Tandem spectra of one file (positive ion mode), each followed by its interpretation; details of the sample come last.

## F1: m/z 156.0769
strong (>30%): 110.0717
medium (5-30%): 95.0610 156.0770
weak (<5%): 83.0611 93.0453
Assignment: Best structure, with high confidence: histidine, NC(Cc1c[nH]cn1)C(=O)O (C6H9N3O2, [M+H]+). Likely class: Carboxylic acids and derivatives.
Annotated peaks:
  95.0610 C5H7N2+ (loss of CH3NO2)
  110.0717 C5H8N3+ histidine immonium
  156.0770 C6H10N3O2+ precursor
Candidates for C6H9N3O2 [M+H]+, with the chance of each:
  histidine, NC(Cc1c[nH]cn1)C(=O)O 0.91
  something else 0.09

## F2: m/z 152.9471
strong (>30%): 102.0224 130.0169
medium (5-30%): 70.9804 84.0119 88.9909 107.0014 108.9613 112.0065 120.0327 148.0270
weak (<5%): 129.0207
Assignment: No confident match or formula.

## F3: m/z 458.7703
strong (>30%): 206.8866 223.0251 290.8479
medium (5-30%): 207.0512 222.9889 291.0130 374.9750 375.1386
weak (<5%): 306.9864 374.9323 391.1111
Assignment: Not annotated.

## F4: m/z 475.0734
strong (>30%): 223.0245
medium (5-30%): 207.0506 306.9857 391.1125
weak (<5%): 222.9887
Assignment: Unassigned.

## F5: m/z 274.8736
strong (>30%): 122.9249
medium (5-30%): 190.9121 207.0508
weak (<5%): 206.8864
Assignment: No annotation.

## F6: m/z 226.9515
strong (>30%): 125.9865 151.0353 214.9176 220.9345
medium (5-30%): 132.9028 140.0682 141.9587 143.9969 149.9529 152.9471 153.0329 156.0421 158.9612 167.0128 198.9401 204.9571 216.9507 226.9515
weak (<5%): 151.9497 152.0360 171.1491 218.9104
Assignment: Not annotated.

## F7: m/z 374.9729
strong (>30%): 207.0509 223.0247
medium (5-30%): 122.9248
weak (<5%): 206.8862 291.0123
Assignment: Unassigned.

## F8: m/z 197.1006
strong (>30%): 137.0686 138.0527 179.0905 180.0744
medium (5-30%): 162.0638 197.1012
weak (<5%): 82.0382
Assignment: [M+Na]+, C6H14N4O2, N=C(N)NCCCC(N)C(=O)O, Arginine [level 2]. Belongs to Organic acids and derivatives > Carboxylic acids and derivatives.
Annotated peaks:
  137.0686 C5H10N2NaO+ (loss of CH4N2O)
  138.0527 C5H9NNaO2+ (loss of CH5N3)
  179.0905 C6H12N4NaO+ (loss of H2O)
  180.0744 C6H11N3NaO2+ (loss of NH3)
  197.1012 C6H14N4NaO2+ precursor

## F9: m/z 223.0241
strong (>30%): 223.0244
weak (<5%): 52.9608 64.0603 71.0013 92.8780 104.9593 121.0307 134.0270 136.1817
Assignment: No annotation.

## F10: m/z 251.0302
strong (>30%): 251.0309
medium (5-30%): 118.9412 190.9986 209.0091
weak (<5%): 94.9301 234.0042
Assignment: Unknown.

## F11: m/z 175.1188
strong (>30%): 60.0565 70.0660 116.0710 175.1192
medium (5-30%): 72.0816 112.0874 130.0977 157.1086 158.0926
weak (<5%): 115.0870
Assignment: The ion is C6H15N4O2+. Likely class: Carboxylic acids and derivatives.
Annotated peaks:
  70.0660 C4H8N+
  72.0816 C4H10N+
  112.0874 C5H10N3+ (loss of CH5NO2)
  116.0710 C5H10NO2+ (loss of CH5N3)
  130.0977 C5H12N3O+ (loss of CH3NO)
  157.1086 C6H13N4O+ (loss of H2O)
  158.0926 C6H12N3O2+ (loss of NH3)
  175.1192 C6H15N4O2+ precursor

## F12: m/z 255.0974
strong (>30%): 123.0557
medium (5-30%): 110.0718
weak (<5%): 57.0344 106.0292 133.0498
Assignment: Putatively Nicotinamide riboside (C11H15N2O5, [M]+): NC(=O)c1ccc[n+](C2OC(CO)C(O)C2O)c1. Belongs to Organic oxygen compounds > Organooxygen compounds.
Annotated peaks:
  57.0344 C3H5O+
  106.0292 C6H4NO+
  123.0557 C6H7N2O+
  133.0498 C5H9O4+

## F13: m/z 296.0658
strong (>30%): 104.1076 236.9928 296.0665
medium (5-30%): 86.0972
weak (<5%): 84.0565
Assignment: Best structure, with high confidence: Glycero-3-phosphocholine, C[N+](C)(C)CCOP(=O)([O-])OCC(O)CO (C8H20NO6P, [M+K]+). Likely class: Glycerophospholipids.
Annotated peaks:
  86.0972 C5H12N+
  104.1076 C5H14NO+ choline
  236.9928 C5H11KO6P+ (loss of C3H9N)
  296.0665 C8H20KNO6P+ precursor
Candidates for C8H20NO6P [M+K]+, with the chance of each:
  Glycero-3-phosphocholine, C[N+](C)(C)CCOP(=O)([O-])OCC(O)CO 0.95
  something else 0.05

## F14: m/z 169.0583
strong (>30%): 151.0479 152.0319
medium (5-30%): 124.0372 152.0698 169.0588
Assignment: Best structure, with high confidence: Glutamine, NC(=O)CCC(N)C(=O)O (C5H10N2O3, [M+Na]+). Likely class: Carboxylic acids and derivatives.
Annotated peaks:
  124.0372 C4H7NNaO2+ (loss of CH3NO)
  151.0479 C5H8N2NaO2+ (loss of H2O)
  152.0319 C5H7NNaO3+ (loss of NH3)
  169.0588 C5H10N2NaO3+ precursor
Candidates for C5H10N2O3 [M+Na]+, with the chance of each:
  Glutamine, NC(=O)CCC(N)C(=O)O 0.94
  something else 0.06

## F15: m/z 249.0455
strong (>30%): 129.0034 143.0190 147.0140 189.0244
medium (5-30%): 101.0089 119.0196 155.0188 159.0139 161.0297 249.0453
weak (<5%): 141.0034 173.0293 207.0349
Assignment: Not annotated.

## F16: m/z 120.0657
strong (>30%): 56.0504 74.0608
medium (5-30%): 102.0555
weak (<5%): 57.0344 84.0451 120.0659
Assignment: Ion C4H10NO3+, likely [M+H]+ of C4H9NO3; structure open. Likely class: Carboxylic acids and derivatives.
Annotated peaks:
  56.0504 C3H6N+ (loss of CH2O2 + H2O)
  74.0608 C3H8NO+ (loss of CH2O2)
  84.0451 C4H6NO+ (loss of 2 H2O)
  102.0555 C4H8NO2+ (loss of H2O)
  120.0659 C4H10NO3+ precursor
Candidates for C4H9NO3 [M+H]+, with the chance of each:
  threonine, CC(O)C(N)C(=O)O 0.16
  something else 0.84

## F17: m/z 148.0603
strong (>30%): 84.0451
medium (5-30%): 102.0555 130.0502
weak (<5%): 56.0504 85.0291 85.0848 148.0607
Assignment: C5H9NO4, seen as [M+H]+. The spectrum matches glutamic acid, C(CC(N)C(=O)O)C(=O)O (MSI level 2). Class: Organic acids and derivatives / Carboxylic acids and derivatives.
Annotated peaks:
  56.0504 C3H6N+ (loss of C2H4O4)
  84.0451 C4H6NO+ (loss of CH2O2 + H2O)
  85.0291 C4H5O2+ (loss of CH5NO2)
  102.0555 C4H8NO2+ (loss of CH2O2)
  130.0502 C5H8NO3+ (loss of H2O)
  148.0607 C5H10NO4+ precursor

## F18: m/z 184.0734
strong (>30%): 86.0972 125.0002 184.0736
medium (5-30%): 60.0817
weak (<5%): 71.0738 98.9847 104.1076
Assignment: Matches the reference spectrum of Phosphocholine. Formula C5H15NO4P, ion [M]+, structure C[N+](C)(C)CCOP(=O)(O)O. Class: Organic nitrogen compounds / Organonitrogen compounds.
Annotated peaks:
  60.0817 C3H10N+ protonated trimethylamine
  86.0972 C5H12N+ (loss of H3PO4)
  98.9847 H4O4P+ (loss of C5H11N)
  104.1076 C5H14NO+ choline
  125.0002 C2H6O4P+ (loss of C3H9N)
  184.0736 C5H15NO4P+ precursor

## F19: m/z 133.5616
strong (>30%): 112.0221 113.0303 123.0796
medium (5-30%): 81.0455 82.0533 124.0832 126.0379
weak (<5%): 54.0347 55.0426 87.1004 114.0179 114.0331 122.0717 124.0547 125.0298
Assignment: Unknown.

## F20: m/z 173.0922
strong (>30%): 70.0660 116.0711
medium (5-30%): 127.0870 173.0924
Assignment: Glycyl-L-proline, NCC(=O)N1CCCC1C(=O)O or a close isomer (C7H12N2O3, [M+H]+). Likely class: Carboxylic acids and derivatives.
Annotated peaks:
  70.0660 C4H8N+
  116.0711 C5H10NO2+ (loss of C2H3NO)
  127.0870 C6H11N2O+ (loss of CH2O2)
  173.0924 C7H13N2O3+ precursor
Candidates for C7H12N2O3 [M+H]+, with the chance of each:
  Glycyl-L-proline, NCC(=O)N1CCCC1C(=O)O 0.90
  something else 0.10

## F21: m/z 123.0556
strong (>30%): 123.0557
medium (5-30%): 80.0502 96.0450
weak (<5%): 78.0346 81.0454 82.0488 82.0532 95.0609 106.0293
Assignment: The ion is C6H7N2O+. Likely class: Pyridines and derivatives.
Annotated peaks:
  78.0346 C5H4N+ (loss of CH3NO)
  80.0502 C5H6N+ (loss of HNCO)
  81.0454 C4H5N2+ (loss of C2H2O)
  95.0609 C5H7N2+ (loss of CO)
  96.0450 C5H6NO+ (loss of HCN)
  106.0293 C6H4NO+ (loss of NH3)
  123.0557 C6H7N2O+ precursor

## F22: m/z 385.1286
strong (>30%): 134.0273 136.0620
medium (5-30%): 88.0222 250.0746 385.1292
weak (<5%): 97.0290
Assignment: Level 2: S-adenosylhomocysteine | C14H20N6O5S | [M+H]+ | Nc1ncnc2c1ncn2C1OC(CSCCC(N)C(=O)O)C(O)C1O. Belongs to Nucleosides, nucleotides, and analogues / 5-deoxyribonucleosides.
Annotated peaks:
  88.0222 C3H6NS+
  97.0290 C5H5O2+
  134.0273 C4H8NO2S+
  136.0620 C5H6N5+ protonated adenine
  250.0746 C9H16NO5S+
  385.1292 C14H21N6O5S+ precursor

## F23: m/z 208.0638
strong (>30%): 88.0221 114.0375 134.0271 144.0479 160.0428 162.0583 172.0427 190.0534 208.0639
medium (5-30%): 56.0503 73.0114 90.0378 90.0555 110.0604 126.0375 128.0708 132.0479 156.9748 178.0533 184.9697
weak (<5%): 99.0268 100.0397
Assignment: The ion is C7H14NO4S+. Likely class: Carboxylic acids and derivatives.
Annotated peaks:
  56.0503 C3H6N+
  73.0114 C3H5S+
  88.0221 C3H6NS+
  90.0378 C3H8NS+
  90.0555 C3H8NO2+
  110.0604 C6H8NO+ (loss of CH6O3S)
  114.0375 C5H8NS+ (loss of C2H6O4)
  126.0375 C6H8NS+ (loss of CH6O4)
  128.0708 C6H10NO2+ (loss of CH4O2S)
  132.0479 C5H10NOS+ (loss of C2H4O3)
  134.0271 C4H8NO2S+ (loss of C3H6O2)
  144.0479 C6H10NOS+ (loss of CH2O2 + H2O)
  160.0428 C6H10NO2S+ (loss of CH4O2)
  162.0583 C6H12NO2S+ (loss of CH2O2)
  172.0427 C7H10NO2S+ (loss of 2 H2O)
  178.0533 C6H12NO3S+ (loss of CH2O)
  190.0534 C7H12NO3S+ (loss of H2O)
  208.0639 C7H14NO4S+ precursor

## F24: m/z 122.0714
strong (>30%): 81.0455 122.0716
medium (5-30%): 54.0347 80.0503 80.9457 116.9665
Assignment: The ion is C6H8N3+.
Annotated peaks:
  54.0347 C3H4N+ (loss of C3H4N2)
  80.0503 C5H6N+ (loss of CH2N2)
  81.0455 C4H5N2+ (loss of C2H3N)
  122.0716 C6H8N3+ precursor

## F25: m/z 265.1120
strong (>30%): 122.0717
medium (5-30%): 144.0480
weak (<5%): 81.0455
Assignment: The ion is C12H17N4OS+. Likely class: Diazines.
Annotated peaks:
  81.0455 C4H5N2+
  122.0717 C6H8N3+
  144.0480 C6H10NOS+
